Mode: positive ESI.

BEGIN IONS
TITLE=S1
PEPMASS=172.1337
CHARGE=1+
55.0546 17 C4H7+ loss of C5H11NO2
56.0486 8
59.0493 20 C3H7O+ loss of C6H11NO
67.0535 53 C5H7+ loss of C4H11NO2
74.9283 8
79.9577 5
80.0545 9
83.0878 19
84.9606 4
91.0541 9 C7H7+ loss of C2H11NO2
94.0755 11
95.0844 5
99.0782 6
106.9549 4
107.0857 13 C8H11+ loss of CH7NO2
107.9786 13
109.1016 100 C8H13+ loss of CH5NO2
110.9423 11
116.9314 6
119.0853 6 C9H11+ loss of 2 H2O + NH3
121.0049 15
122.9667 5
123.9674 7
127.9539 4
135.9415 5
140.9606 5
154.9746 11
155.1050 20
END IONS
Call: The ion is C9H18NO2+. Eluted at 511 s.

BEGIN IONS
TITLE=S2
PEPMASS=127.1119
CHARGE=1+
55.0537 12 C4H7+ loss of C4H8O
57.0701 39 C4H9+ loss of C4H6O
62.9814 7
67.0542 100 C5H7+ loss of C3H8O
69.0697 88 C5H9+ loss of C3H6O
70.9782 6
76.9990 5
81.0708 14 C6H9+ loss of C2H6O
83.0361 3
92.9926 12
95.0095 7
109.1018 87 C8H13+ loss of H2O
END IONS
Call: Ion C8H15O+, likely [M+H]+ of C8H14O; structure open. Class: Organooxygen compounds. Eluted at 568 s.
Structure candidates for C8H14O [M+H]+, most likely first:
sulcatone, CC(=O)CCC=C(C)C, p=0.22
5-Octen-2-one, CCC=CCCC(C)=O, p=0.07
3,3-dimethylcyclohexan-1-one, CC1(C)CCCC(=O)C1, p=0.04
5-Methyl-5-hepten-2-one, CC=C(C)CCC(C)=O, p=0.03
other, p=0.64

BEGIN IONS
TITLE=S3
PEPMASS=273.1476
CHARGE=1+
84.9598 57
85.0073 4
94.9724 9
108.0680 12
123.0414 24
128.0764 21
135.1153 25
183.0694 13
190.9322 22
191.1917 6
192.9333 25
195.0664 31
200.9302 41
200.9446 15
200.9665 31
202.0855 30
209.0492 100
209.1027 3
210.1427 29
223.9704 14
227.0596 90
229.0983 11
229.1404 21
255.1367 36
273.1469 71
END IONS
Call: Not annotated. Eluted at 632 s.

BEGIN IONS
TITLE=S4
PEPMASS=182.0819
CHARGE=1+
91.0547 18 C7H7+ loss of C2H5NO3
95.0487 3
118.0659 5 C8H8N+ loss of CH2O2 + H2O
119.0498 31 C8H7O+ loss of CH5NO2
123.0443 54 C7H7O2+ loss of C2H5NO
136.0755 100 C8H10NO+ loss of CH2O2
147.0447 16 C9H7O2+ loss of H2O + NH3
165.0545 19 C9H9O3+ loss of NH3
END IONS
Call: The ion is C9H12NO3+. Class: Carboxylic acids and derivatives. Eluted at 169 s.

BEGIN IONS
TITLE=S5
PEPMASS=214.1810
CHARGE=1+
57.0336 23 C3H5O+ loss of C9H19NO
67.0527 16
69.0682 52
72.0812 18 C4H10N+ loss of C8H14O2
79.0538 50 C6H7+ loss of C6H17NO2
81.0709 26 C6H9+ loss of C6H15NO2
85.0143 27
85.0989 40
93.0700 50 C7H9+ loss of C5H15NO2
95.0853 100 C7H11+ loss of C5H13NO2
96.0626 5
97.0634 10
99.0791 42
109.1012 49 C8H13+ loss of C4H11NO2
109.1399 4
115.0745 14
121.1043 13
127.0790 8
137.1337 36 C10H17+ loss of C2H7NO2
161.1338 12 C12H17+ loss of 2 H2O + NH3
177.1247 41
177.1558 5
END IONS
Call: The ion is C12H24NO2+. Eluted at 746 s.
Structure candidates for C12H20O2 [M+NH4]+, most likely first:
Isobornyl acetate, CC(=O)OC1CC2CCC1(C)C2(C)C, p=0.13
Isopulegyl acetate, C=C(C)C1CCC(C)CC1OC(C)=O, p=0.06
other, p=0.81

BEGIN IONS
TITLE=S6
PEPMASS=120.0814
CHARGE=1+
69.9839 3
77.0378 4
88.9549 1
91.0545 7 C7H7+ loss of CH3N
93.0701 11 C7H9+ loss of HCN
103.0546 37 C8H7+ loss of NH3
118.0622 2
120.0807 100 C8H10N+ precursor
END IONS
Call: The ion is C8H10N+. Eluted at 249 s.

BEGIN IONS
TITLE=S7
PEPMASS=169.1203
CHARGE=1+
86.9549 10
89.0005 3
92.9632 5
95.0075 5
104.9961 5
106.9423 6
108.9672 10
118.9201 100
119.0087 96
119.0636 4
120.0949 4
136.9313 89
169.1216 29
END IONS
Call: Unassigned. Eluted at 507 s.

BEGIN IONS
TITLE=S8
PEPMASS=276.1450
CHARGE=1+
60.0432 24
84.9611 15
86.0324 19
86.0965 23 C5H12N+ loss of C7H10O6
87.0307 9
119.0847 9
124.9921 24
127.0388 7 C6H7O3+ loss of C6H15NO3
128.1060 13
134.9406 8
142.0848 6
144.0655 13 C6H10NO3+ loss of C6H12O3
152.0052 18
161.0685 25
164.1048 6
174.8784 7
186.1170 11
188.9372 11
190.0512 9
197.8923 6
212.1282 23 C11H18NO3+ loss of CH2O2 + H2O
213.8804 8
215.9102 18
220.8800 12
222.8942 21
230.1386 100 C11H20NO4+ loss of CH2O2
258.1341 54 C12H20NO5+ loss of H2O
276.1425 33 C12H22NO6+ precursor
END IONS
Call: The ion is C12H22NO6+. Eluted at 186 s.

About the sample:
Source: Mus musculus
Acquired on: 6545 Q-TOF LC/MS
Sample metadata: latitude and longitude as deposited: 40.00 N, 83.02 W; extract: chloroform-methanol-water (1:3:1); material: bronchoalveolar lavage fluid; health: ARDS model; treatment: sham (no EV treatment)
Title: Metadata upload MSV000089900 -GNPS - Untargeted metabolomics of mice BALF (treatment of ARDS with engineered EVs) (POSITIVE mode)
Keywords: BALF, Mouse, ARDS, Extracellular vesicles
